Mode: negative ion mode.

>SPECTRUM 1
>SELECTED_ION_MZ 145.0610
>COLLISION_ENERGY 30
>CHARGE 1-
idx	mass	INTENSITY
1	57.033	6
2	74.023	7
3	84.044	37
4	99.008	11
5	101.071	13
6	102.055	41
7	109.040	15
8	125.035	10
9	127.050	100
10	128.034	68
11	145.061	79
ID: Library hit: Glutamine; C5H10N2O3; [M-H]-; N=C(O)CCC(N)C(=O)O. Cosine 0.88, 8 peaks. Retention time: 8.7 min.
Peak assignments: 57.033: C3H5O- loss of C2H4N2O2 | 74.023: C2H4NO2- glycinate | 84.044: C4H6NO- loss of CH3NO2 | 101.071: C4H9N2O- loss of CO2 | 102.055: C4H8NO2- loss of HNCO | 109.040: C5H5N2O- loss of 2 H2O | 127.050: C5H7N2O2- loss of H2O | 128.034: C5H6NO3- loss of NH3 | 145.061: C5H9N2O3- precursor

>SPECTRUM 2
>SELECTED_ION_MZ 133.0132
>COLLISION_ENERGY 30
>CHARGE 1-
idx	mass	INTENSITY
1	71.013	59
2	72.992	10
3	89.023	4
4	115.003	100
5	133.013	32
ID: Ion formula C4H5O5-; adduct and structure open. Estimated probability 0.92. Retention time: 8.7 min.
Peak assignments: 71.013: C3H3O2- loss of CH2O3 | 72.992: C2HO3- loss of C2H4O2 | 89.023: C3H5O3- loss of CO2 | 115.003: C4H3O4- loss of H2O | 133.013: C4H5O5- precursor

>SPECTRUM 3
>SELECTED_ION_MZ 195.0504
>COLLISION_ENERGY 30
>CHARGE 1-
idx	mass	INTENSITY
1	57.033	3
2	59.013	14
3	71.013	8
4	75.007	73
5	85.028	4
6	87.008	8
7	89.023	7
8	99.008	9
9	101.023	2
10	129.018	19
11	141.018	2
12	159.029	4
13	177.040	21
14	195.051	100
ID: Level 3: C6H12O7 | [M-H]- | Gluconic acid or isomer | O=C(O)C(O)C(O)C(O)C(O)CO. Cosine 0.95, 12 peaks. Retention time: 8.7 min.
Peak assignments: 57.033: C3H5O- loss of C3H6O6 | 59.013: C2H3O2- loss of C4H8O5 | 71.013: C3H3O2- loss of C3H8O5 | 75.007: C2H3O3- loss of C4H8O4 | 85.028: C4H5O2- loss of C2H6O5 | 87.008: C3H3O3- loss of C3H8O4 | 89.023: C3H5O3- loss of C3H6O4 | 99.008: C4H3O3- loss of C2H8O4 | 129.018: C5H5O4- loss of CH6O3 | 159.029: C6H7O5- loss of 2 H2O | 177.040: C6H9O6- loss of H2O | 195.051: C6H11O7- precursor

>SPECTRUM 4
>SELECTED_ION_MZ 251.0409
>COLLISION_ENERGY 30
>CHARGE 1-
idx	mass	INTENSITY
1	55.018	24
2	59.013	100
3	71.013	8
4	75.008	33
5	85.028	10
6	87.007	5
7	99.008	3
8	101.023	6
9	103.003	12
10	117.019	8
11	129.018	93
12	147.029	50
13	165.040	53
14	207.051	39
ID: Ion C8H11O9-, likely [M-H]- of C8H12O9; structure open. Estimated probability 0.99. Retention time: 8.7 min.
Peak assignments: 55.018: C3H3O- loss of C5H8O8 | 59.013: C2H3O2- loss of C6H8O7 | 71.013: C3H3O2- loss of C5H8O7 | 75.008: C2H3O3- loss of C6H8O6 | 85.028: C4H5O2- loss of C4H6O7 | 87.007: C3H3O3- loss of C5H8O6 | 101.023: C4H5O3- loss of C4H6O6 | 103.003: C3H3O4- loss of C5H8O5 | 117.019: C4H5O4- loss of C4H6O5 | 129.018: C5H5O4- loss of C3H6O5 | 147.029: C5H7O5- loss of C3H4O4 | 165.040: C5H9O6- loss of C3H2O3

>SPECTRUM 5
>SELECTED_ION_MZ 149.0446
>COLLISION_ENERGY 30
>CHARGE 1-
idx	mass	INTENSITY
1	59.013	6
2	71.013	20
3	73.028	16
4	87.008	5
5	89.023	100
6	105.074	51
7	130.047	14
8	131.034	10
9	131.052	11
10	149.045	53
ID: Ion formula C5H9O5-; adduct and structure open. Estimated probability 0.91. Retention time: 8.7 min.
Peak assignments: 59.013: C2H3O2- loss of C3H6O3 | 71.013: C3H3O2- loss of C2H6O3 | 73.028: C3H5O2- loss of C2H4O3 | 87.008: C3H3O3- loss of C2H6O2 | 89.023: C3H5O3- loss of C2H4O2 | 131.034: C5H7O4- loss of H2O | 149.045: C5H9O5- precursor

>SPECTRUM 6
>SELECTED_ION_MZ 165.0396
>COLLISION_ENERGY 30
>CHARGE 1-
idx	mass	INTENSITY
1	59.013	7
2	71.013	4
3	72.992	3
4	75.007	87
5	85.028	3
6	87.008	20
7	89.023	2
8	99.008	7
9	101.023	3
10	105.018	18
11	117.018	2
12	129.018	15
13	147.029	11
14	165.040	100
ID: Ion formula C5H9O6-; adduct and structure open. Estimated probability 1.00. Retention time: 8.7 min.
Peak assignments: 59.013: C2H3O2- loss of C3H6O4 | 71.013: C3H3O2- loss of C2H6O4 | 75.007: C2H3O3- loss of C3H6O3 | 87.008: C3H3O3- loss of C2H6O3 | 99.008: C4H3O3- loss of CH6O3 | 105.018: C3H5O4- loss of C2H4O2 | 129.018: C5H5O4- loss of 2 H2O | 147.029: C5H7O5- loss of H2O | 165.040: C5H9O6- precursor

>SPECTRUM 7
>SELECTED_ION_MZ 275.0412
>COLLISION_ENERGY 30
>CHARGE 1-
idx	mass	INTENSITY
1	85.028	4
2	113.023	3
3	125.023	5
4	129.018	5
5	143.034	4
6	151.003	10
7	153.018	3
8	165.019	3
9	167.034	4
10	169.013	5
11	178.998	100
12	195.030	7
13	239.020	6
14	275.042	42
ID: Ion formula probably C10H11O9-. Estimated probability 0.66. Retention time: 8.7 min.
Peak assignments: 85.028: C4H5O2- loss of C6H6O7 | 125.023: C6H5O3- loss of C4H6O6 | 129.018: C5H5O4- loss of C5H6O5 | 169.013: C7H5O5- loss of C3H6O4 | 195.030: C9H7O5- loss of CH4O4 | 275.042: C10H11O9- precursor

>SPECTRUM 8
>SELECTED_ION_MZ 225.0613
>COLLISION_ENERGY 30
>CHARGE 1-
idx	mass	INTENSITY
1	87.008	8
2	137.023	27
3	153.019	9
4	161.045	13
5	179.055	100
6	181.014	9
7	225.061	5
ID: Ion formula C7H13O8-; adduct and structure open. Estimated probability 1.00. Retention time: 8.7 min.
Peak assignments: 87.008: C3H3O3- loss of C4H10O5 | 153.019: C7H5O4- loss of H8O4 | 161.045: C6H9O5- loss of CH2O2 + H2O | 179.055: C6H11O6- loss of CH2O2 | 225.061: C7H13O8- precursor

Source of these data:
Sample origin: Arabidopsis thaliana
MS platform: Thermo Q Exactive HF hybrid Orbitrap
This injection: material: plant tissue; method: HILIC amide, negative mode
Dataset: Arabidopsis Nit1 knockout metabolomics
Repository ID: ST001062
